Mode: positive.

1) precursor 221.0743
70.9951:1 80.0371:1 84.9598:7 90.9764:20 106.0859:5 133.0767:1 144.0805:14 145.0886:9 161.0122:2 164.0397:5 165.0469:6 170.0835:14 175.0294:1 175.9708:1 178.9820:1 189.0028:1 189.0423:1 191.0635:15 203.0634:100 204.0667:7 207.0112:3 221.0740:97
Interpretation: C11H13N2OS+; most likely C11H12N2OS as [M+H]+. No structure assigned. Retention time: 432 s.
Peaks: 144.0805 = C10H10N+ (CH3NOS lost); 170.0835 = C11H10N2+•; 191.0635 = C10H11N2S+ (CH2O lost); 203.0634 = C11H11N2S+ (H2O lost); 221.0740 = C11H13N2OS+ (precursor)

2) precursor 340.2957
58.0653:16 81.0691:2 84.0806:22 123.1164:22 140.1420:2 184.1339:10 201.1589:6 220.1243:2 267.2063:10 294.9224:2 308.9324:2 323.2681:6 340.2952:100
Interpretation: C19H38N3O2+; most likely C19H37N3O2 as [M+H]+. No structure assigned. Retention time: 433 s.
Structure candidates for C19H37N3O2 [M+H]+, most likely first: CC1(C)CC(NC(=O)CCCCCCCCC(N)=O)CC(C)(C)N1 (in silico), p=0.17; not listed, p=0.83
Peaks: 58.0653 = C3H8N+; 81.0691 = C6H9+; 84.0806 = C5H10N+; 123.1164 = C9H15+; 184.1339 = C10H18NO2+; 201.1589 = C10H21N2O2+; 267.2063 = C15H27N2O2+ (C4H11N lost); 323.2681 = C19H35N2O2+ (NH3 lost); 340.2952 = C19H38N3O2+ (precursor)

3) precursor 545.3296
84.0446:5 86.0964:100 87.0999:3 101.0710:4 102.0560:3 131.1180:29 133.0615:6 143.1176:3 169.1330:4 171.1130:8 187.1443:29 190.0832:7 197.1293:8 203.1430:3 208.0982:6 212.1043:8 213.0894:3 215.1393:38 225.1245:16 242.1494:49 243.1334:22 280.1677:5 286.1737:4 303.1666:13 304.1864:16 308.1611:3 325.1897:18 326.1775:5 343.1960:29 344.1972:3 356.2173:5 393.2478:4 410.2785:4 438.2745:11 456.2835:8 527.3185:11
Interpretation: C24H45N6O8+; most likely C24H44N6O8 as [M+H]+. No structure assigned. Retention time: 397 s.
Peaks: 84.0446 = C4H6NO+; 86.0964 = C5H12N+; 101.0710 = C4H9N2O+; 131.1180 = C6H15N2O+; 133.0615 = C4H9N2O3+; 169.1330 = C9H17N2O+; 171.1130 = C8H15N2O2+; 187.1443 = C9H19N2O2+; 197.1293 = C10H17N2O2+; 215.1393 = C10H19N2O3+; 242.1494 = C11H20N3O3+; 243.1334 = C11H19N2O4+; 303.1666 = C12H23N4O5+; 304.1864 = C13H26N3O5+; 356.2173 = C17H30N3O5+; 393.2478 = C19H37O8+; 527.3185 = C24H43N6O7+ (H2O lost)

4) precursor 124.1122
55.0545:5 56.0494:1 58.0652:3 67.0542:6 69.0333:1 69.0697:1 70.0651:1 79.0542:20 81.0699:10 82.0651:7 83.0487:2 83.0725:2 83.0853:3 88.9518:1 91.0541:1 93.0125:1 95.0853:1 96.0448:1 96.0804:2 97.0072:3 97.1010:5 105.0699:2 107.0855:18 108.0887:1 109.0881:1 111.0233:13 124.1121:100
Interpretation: Composition C8H14N+; not identified further. May be an in-source fragment. Retention time: 429 s.
Peaks: 55.0545 = C4H7+ (C4H7N lost); 56.0494 = C3H6N+ (C5H8 lost); 58.0652 = C3H8N+ (C5H6 lost); 67.0542 = C5H7+ (C3H7N lost); 69.0697 = C5H9+ (C3H5N lost); 79.0542 = C6H7+ (C2H7N lost); 81.0699 = C6H9+ (C2H5N lost); 82.0651 = C5H8N+ (C3H6 lost); 83.0853 = C6H11+ (C2H3N lost); 96.0804 = C6H10N+ (C2H4 lost); 97.1010 = C7H13+ (HCN lost); 107.0855 = C8H11+ (NH3 lost); 124.1121 = C8H14N+ (precursor)

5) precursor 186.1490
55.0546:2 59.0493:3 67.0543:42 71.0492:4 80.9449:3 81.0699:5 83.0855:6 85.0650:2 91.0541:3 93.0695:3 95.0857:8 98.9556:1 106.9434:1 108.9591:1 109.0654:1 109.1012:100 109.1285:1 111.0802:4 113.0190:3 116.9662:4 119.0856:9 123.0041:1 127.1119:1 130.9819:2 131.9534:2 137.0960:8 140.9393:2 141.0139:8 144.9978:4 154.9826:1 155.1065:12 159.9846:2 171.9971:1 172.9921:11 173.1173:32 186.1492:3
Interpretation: Composition C10H20NO2+; not identified further. Retention time: 438 s.
Peaks: 67.0543 = C5H7+; 81.0699 = C6H9+; 83.0855 = C6H11+; 95.0857 = C7H11+ (C3H9NO2 lost); 109.1012 = C8H13+ (C2H7NO2 lost); 119.0856 = C9H11+ (CH9NO2 lost); 137.0960 = C9H13O+ (CH7NO lost); 155.1065 = C9H15O2+ (CH5N lost); 186.1492 = C10H20NO2+ (precursor)

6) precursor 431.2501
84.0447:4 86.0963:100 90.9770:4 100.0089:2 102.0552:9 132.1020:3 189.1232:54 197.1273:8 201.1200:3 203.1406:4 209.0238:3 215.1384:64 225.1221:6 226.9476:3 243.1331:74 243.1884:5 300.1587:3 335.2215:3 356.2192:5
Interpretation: C19H35N4O7+; most likely C19H34N4O7 as [M+H]+. No structure assigned. Retention time: 423 s.
Peaks: 86.0963 = C5H12N+; 102.0552 = C4H8NO2+; 189.1232 = C8H17N2O3+; 215.1384 = C10H19N2O3+; 243.1331 = C11H19N2O4+

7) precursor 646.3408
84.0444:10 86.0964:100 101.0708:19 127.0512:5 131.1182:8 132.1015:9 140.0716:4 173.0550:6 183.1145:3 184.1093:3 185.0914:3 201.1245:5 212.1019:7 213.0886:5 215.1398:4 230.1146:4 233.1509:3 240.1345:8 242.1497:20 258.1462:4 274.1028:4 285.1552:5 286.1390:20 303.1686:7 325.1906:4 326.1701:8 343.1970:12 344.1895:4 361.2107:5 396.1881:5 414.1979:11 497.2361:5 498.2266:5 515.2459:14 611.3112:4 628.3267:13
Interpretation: C27H48N7O11+; most likely C27H47N7O11 as [M+H]+. No structure assigned. Retention time: 438 s.
Peaks: 84.0444 = C4H6NO+; 86.0964 = C5H12N+; 101.0708 = C4H9N2O+; 131.1182 = C6H15N2O+; 132.1015 = C6H14NO2+; 173.0550 = C6H9N2O4+; 213.0886 = C10H9N6+; 240.1345 = C11H18N3O3+; 242.1497 = C11H20N3O3+; 258.1462 = C12H16N7+; 274.1028 = C10H16N3O6+; 285.1552 = C12H21N4O4+; 286.1390 = C12H20N3O5+; 326.1701 = C15H24N3O5+; 344.1895 = C9H26N7O7+; 396.1881 = C17H26N5O6+; 497.2361 = C21H33N6O8+; 515.2459 = C21H35N6O9+

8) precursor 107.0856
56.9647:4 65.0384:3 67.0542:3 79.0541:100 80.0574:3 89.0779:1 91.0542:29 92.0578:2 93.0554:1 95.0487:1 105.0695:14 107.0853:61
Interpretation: Composition C8H11+; not identified further. Retention time: 430 s.
Peaks: 79.0541 = C6H7+ (C2H4 lost); 91.0542 = C7H7+ (CH4 lost); 107.0853 = C8H11+ (precursor)

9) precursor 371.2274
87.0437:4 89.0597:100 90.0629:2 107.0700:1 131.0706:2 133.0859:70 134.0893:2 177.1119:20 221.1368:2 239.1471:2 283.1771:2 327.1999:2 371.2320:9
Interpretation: [M+H]+ of C16H34O9: Octaethylene glycol, OCCOCCOCCOCCOCCOCCOCCOCCO. Class: Organooxygen compounds. Retention time: 415 s.
Structure candidates for C16H34O9 [M+H]+, most likely first: Octaethylene glycol, OCCOCCOCCOCCOCCOCCOCCOCCO, p=0.92; not listed, p=0.08
Peaks: 89.0597 = C4H9O2+; 133.0859 = C6H13O3+; 177.1119 = C8H17O4+

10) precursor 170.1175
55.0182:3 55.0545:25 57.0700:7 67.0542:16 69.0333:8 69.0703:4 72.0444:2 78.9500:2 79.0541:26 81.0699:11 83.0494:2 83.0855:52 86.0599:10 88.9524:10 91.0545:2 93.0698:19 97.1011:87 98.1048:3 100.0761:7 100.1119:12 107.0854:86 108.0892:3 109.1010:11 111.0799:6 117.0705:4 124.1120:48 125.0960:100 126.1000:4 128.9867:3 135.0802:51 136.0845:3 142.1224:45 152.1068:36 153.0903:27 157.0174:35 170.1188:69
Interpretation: Composition C9H16NO2+; not identified further. May be an in-source fragment. Retention time: 429 s.
Peaks: 55.0545 = C4H7+; 57.0700 = C4H9+; 67.0542 = C5H7+; 69.0333 = C4H5O+; 79.0541 = C6H7+ (C3H9NO2 lost); 81.0699 = C6H9+ (C3H7NO2 lost); 83.0855 = C6H11+ (C3H5NO2 lost); 86.0599 = C4H8NO+ (C5H8O lost); 93.0698 = C7H9+ (C2H7NO2 lost); 97.1011 = C7H13+ (C2H3NO2 lost); 100.0761 = C5H10NO+ (C4H6O lost); 100.1119 = C6H14N+ (C3H2O2 lost); 107.0854 = C8H11+ (CH5NO2 lost); 109.1010 = C8H13+ (CH3NO2 lost); 111.0799 = C7H11O+ (C2H5NO lost); 124.1120 = C8H14N+ (CH2O2 lost); 125.0960 = C8H13O+ (CH3NO lost); 135.0802 = C9H11O+ (H2O + NH3 lost); 142.1224 = C8H16NO+ (CO lost); 152.1068 = C9H14NO+ (H2O lost); 153.0903 = C9H13O2+ (NH3 lost); 170.1188 = C9H16NO2+ (precursor)

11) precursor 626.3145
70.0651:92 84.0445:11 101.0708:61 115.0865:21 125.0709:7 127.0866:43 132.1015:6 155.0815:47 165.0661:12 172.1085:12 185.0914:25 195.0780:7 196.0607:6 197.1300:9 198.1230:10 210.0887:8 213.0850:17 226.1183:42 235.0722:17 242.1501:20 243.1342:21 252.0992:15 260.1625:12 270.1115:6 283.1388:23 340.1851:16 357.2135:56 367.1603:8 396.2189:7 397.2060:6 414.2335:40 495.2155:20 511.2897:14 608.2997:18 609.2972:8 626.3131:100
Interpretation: C27H44N7O10+; most likely C27H43N7O10 as [M+H]+. No structure assigned. Class: Carboxylic acids and derivatives. Retention time: 417 s.
Peaks: 70.0651 = C4H8N+; 84.0445 = C4H6NO+; 101.0708 = C4H9N2O+; 115.0865 = C5H11N2O+; 125.0709 = C6H9N2O+; 127.0866 = C6H11N2O+; 132.1015 = C6H14NO2+; 155.0815 = C7H11N2O2+; 165.0661 = C8H9N2O2+; 172.1085 = C7H14N3O2+; 185.0914 = C8H13N2O3+; 198.1230 = C9H16N3O2+; 226.1183 = C10H16N3O3+; 235.0722 = C12H7N6+; 242.1501 = C11H20N3O3+; 252.0992 = C12H10N7+; 260.1625 = C12H18N7+; 270.1115 = C16H16NO3+; 283.1388 = C11H23O8+; 340.1851 = C14H24N6O4+•; 357.2135 = C16H29N4O5+; 396.2189 = C13H30N7O7+; 397.2060 = C17H33O10+; 626.3131 = C27H44N7O10+ (precursor)

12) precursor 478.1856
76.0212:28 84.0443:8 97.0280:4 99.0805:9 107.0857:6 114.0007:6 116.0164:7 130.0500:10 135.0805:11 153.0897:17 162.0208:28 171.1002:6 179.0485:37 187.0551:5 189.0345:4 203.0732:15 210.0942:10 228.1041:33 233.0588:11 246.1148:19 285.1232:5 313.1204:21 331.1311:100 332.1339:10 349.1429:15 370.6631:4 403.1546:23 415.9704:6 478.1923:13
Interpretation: C19H32N3O9S+; most likely C19H31N3O9S as [M+H]+. No structure assigned. Class: Carboxylic acids and derivatives. Retention time: 499 s.
Structure candidates for C19H31N3O9S [M+H]+, most likely first: CCCCCC(=O)C(CC(=O)O)SCC(NC(=O)CCC(N)C(=O)O)C(=O)NCC(=O)O (in silico), p=0.05; NC(CCC(=O)NC(CSC1CC(=O)OC1CCCCCO)C(=O)NCC(=O)O)C(=O)O (in silico), p=0.04; CCCCCC(=O)CC(SCC(NC(=O)CCC(N)C(=O)O)C(=O)NCC(=O)O)C(=O)O (in silico), p=0.03; not listed, p=0.88
Peaks: 76.0212 = C2H6NS+; 84.0443 = C4H6NO+; 99.0805 = C6H11O+; 107.0857 = C8H11+; 114.0007 = C4H4NOS+; 116.0164 = C4H6NOS+; 130.0500 = C5H8NO3+; 135.0805 = C9H11O+; 153.0897 = C7H11N3O+•; 187.0551 = C3H11N2O7+; 189.0345 = C2H9N2O8+; 203.0732 = C9H15O3S+; 210.0942 = C11H16NOS+; 285.1232 = C16H17N2O3+; 331.1311 = C14H23N2O5S+; 349.1429 = C14H25N2O6S+

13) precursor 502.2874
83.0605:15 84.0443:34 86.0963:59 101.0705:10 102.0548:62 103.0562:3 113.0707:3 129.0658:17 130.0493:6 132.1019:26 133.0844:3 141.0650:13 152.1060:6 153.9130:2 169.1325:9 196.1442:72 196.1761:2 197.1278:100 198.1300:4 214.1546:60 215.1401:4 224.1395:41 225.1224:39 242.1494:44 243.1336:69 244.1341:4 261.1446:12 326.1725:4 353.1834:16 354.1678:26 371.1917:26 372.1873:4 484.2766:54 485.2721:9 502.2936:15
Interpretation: Composition C22H40N5O8+; not identified further. Retention time: 492 s.
Peaks: 83.0605 = C4H7N2+; 84.0443 = C4H6NO+; 86.0963 = C5H12N+; 101.0705 = C4H9N2O+; 102.0548 = C4H8NO2+; 129.0658 = C5H9N2O2+; 130.0493 = C5H8NO3+; 132.1019 = C6H14NO2+; 141.0650 = C6H9N2O2+; 152.1060 = C9H14NO+; 196.1442 = C10H18N3O+; 197.1278 = C10H17N2O2+; 214.1546 = C10H20N3O2+; 224.1395 = C11H18N3O2+; 225.1224 = C11H17N2O3+; 242.1494 = C11H20N3O3+; 243.1336 = C11H19N2O4+; 261.1446 = C11H21N2O5+; 371.1917 = C16H27N4O6+; 484.2766 = C22H38N5O7+ (H2O lost)

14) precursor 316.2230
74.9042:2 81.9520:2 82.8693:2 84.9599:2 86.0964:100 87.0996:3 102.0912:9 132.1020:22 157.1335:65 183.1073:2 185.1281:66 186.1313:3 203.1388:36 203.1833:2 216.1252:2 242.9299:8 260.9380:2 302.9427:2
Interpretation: C15H30N3O4+; most likely C15H29N3O4 as [M+H]+. No structure assigned. Retention time: 471 s.
Structure candidates for C15H29N3O4 [M+H]+, most likely first: Leu-Ala-Leu, CC(C)CC(N)C(=O)NC(C)C(=O)NC(CC(C)C)C(=O)O, p=0.13; not listed, p=0.87
Peaks: 86.0964 = C5H12N+; 102.0912 = C5H12NO+; 132.1020 = C6H14NO2+; 157.1335 = C8H17N2O+; 185.1281 = C9H17N2O2+; 203.1388 = C9H19N2O3+

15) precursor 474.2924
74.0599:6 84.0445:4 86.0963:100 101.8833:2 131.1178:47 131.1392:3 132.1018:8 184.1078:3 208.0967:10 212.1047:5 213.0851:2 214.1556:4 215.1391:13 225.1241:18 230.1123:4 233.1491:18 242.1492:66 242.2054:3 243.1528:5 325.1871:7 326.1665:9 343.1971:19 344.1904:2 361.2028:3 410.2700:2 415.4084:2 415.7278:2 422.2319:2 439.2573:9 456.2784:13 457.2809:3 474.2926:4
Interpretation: C21H40N5O7+; most likely C21H39N5O7 as [M+H]+. No structure assigned. Retention time: 413 s.
Peaks: 74.0599 = C3H8NO+; 84.0445 = C4H6NO+; 86.0963 = C5H12N+; 131.1178 = C6H15N2O+; 132.1018 = C6H14NO2+; 208.0967 = C11H14NO3+; 214.1556 = C10H20N3O2+; 215.1391 = C10H19N2O3+; 225.1241 = C11H17N2O3+; 233.1491 = C10H21N2O4+; 242.1492 = C11H20N3O3+; 325.1871 = C15H25N4O4+; 326.1665 = C10H24N5O7+; 343.1971 = C15H27N4O5+; 474.2926 = C21H40N5O7+ (precursor)

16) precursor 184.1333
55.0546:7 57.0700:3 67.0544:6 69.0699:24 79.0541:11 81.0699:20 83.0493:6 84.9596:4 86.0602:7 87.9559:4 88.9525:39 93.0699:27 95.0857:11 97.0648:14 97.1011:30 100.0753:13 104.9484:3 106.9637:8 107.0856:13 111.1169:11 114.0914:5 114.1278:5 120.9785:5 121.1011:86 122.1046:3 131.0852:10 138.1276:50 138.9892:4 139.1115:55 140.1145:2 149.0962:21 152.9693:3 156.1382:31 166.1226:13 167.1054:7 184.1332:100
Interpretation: Composition C10H18NO2+; not identified further. Retention time: 511 s.
Peaks: 55.0546 = C4H7+; 67.0544 = C5H7+; 69.0699 = C5H9+; 79.0541 = C6H7+; 81.0699 = C6H9+; 83.0493 = C5H7O+; 86.0602 = C4H8NO+ (C6H10O lost); 93.0699 = C7H9+ (C3H9NO2 lost); 95.0857 = C7H11+ (C3H7NO2 lost); 97.0648 = C6H9O+ (C4H9NO lost); 97.1011 = C7H13+ (C3H5NO2 lost); 100.0753 = C5H10NO+ (C5H8O lost); 107.0856 = C8H11+ (C2H7NO2 lost); 111.1169 = C8H15+ (C2H3NO2 lost); 114.0914 = C6H12NO+ (C4H6O lost); 114.1278 = C7H16N+ (C3H2O2 lost); 121.1011 = C9H13+ (CH5NO2 lost); 131.0852 = C10H11+ (2 H2O + NH3 lost); 138.1276 = C9H16N+ (CH2O2 lost); 139.1115 = C9H15O+ (CH3NO lost); 149.0962 = C10H13O+ (H2O + NH3 lost); 156.1382 = C9H18NO+ (CO lost); 166.1226 = C10H16NO+ (H2O lost); 184.1332 = C10H18NO2+ (precursor)

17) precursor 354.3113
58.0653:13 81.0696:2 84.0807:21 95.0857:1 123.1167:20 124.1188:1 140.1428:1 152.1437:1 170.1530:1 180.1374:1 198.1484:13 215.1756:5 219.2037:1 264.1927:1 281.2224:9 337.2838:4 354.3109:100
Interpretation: C20H40N3O2+; most likely C20H39N3O2 as [M+H]+. No structure assigned. Class: Fatty Acyls. Retention time: 489 s.
Structure candidates for C20H39N3O2 [M+H]+, most likely first: CC1(C)CC(NC(=O)CCCCCCCCCC(N)=O)CC(C)(C)N1 (in silico), p=0.20; not listed, p=0.80
Peaks: 58.0653 = C3H8N+; 81.0696 = C6H9+; 84.0807 = C5H10N+; 123.1167 = C9H15+; 140.1428 = C9H18N+; 180.1374 = C11H18NO+; 198.1484 = C11H20NO2+; 215.1756 = C11H23N2O2+; 281.2224 = C16H29N2O2+ (C4H11N lost); 337.2838 = C20H37N2O2+ (NH3 lost); 354.3109 = C20H40N3O2+ (precursor)

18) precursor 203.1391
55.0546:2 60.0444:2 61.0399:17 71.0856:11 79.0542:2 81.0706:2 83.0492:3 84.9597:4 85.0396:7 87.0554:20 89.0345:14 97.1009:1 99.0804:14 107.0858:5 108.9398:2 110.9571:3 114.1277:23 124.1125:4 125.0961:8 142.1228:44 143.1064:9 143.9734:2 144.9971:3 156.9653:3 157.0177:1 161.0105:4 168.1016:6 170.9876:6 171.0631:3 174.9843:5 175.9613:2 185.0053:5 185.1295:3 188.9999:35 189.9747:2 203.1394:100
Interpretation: Composition C9H19N2O3+; not identified further. Retention time: 383 s.
Peaks: 55.0546 = C4H7+; 60.0444 = C2H6NO+; 71.0856 = C5H11+; 81.0706 = C6H9+; 83.0492 = C5H7O+; 85.0396 = C3H5N2O+; 87.0554 = C3H7N2O+; 89.0345 = C2H5N2O2+; 99.0804 = C6H11O+; 107.0858 = C8H11+ (CH8N2O3 lost); 114.1277 = C7H16N+ (C2H3NO3 lost); 124.1125 = C8H14N+ (CH5NO3 lost); 125.0961 = C8H13O+ (CH6N2O2 lost); 142.1228 = C8H16NO+ (CH3NO2 lost); 143.1064 = C8H15O2+ (CH4N2O lost); 168.1016 = C9H14NO2+ (H2O + NH3 lost); 203.1394 = C9H19N2O3+ (precursor)

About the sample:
Source: Mus musculus
Acquired on: Q Exactive HF
Material: pancreatic islets
Dataset: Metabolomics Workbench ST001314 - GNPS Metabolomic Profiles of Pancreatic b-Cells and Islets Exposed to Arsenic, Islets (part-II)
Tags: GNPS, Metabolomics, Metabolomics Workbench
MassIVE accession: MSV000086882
